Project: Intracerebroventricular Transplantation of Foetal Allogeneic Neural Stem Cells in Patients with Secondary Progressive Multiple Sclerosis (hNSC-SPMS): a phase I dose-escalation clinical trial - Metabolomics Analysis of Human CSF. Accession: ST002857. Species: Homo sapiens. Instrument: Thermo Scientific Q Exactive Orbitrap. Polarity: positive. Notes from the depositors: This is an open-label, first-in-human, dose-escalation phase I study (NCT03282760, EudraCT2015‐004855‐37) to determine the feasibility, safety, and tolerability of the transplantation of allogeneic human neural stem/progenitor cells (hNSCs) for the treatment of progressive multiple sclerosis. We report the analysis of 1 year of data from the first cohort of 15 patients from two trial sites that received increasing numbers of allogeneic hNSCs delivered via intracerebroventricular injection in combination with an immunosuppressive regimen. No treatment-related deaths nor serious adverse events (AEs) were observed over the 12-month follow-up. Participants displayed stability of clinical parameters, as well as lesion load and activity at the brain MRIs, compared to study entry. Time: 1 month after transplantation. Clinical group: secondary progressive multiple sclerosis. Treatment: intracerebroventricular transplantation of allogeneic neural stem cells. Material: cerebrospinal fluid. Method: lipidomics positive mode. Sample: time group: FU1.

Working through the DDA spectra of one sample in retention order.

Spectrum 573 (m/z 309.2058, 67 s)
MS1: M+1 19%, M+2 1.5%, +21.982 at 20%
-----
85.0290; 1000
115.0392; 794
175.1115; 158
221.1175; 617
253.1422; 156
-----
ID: Ion C18H29O4+, likely [M+H]+ of C18H28O4; structure open. Estimated probability 0.82.
Peak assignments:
m/z 221.1175 C13H17O3+
m/z 175.1115 C12H15O+
m/z 115.0392 C5H7O3+
m/z 85.0290 C4H5O2+

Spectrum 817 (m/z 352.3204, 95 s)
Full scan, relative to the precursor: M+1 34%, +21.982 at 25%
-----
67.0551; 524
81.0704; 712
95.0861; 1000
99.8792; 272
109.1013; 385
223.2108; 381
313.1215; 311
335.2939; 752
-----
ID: Composition C22H42NO2+; not identified further. Estimated probability 0.99.
Peak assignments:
m/z 335.2939 C22H39O2+
m/z 109.1013 C8H13+
m/z 95.0861 C7H11+
m/z 81.0704 C6H9+
m/z 67.0551 C5H7+

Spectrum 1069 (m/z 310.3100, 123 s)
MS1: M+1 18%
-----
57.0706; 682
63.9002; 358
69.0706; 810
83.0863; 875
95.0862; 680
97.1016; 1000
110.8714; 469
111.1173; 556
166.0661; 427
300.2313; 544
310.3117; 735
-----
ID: Composition C20H40NO+; not identified further. Estimated probability 0.98.
Peak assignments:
m/z 310.3117 precursor
m/z 111.1173 C8H15+
m/z 97.1016 C7H13+
m/z 95.0862 C7H11+
m/z 83.0863 C6H11+
m/z 69.0706 C5H9+
m/z 57.0706 C4H9+

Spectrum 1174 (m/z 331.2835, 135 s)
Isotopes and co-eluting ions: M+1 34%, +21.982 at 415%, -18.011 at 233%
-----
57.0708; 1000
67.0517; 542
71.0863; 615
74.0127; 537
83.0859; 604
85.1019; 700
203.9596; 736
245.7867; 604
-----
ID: Composition C19H39O4+; not identified further. Estimated probability 0.92.
Peak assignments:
m/z 85.1019 C6H13+
m/z 83.0859 C6H11+
m/z 71.0863 C5H11+
m/z 57.0708 C4H9+
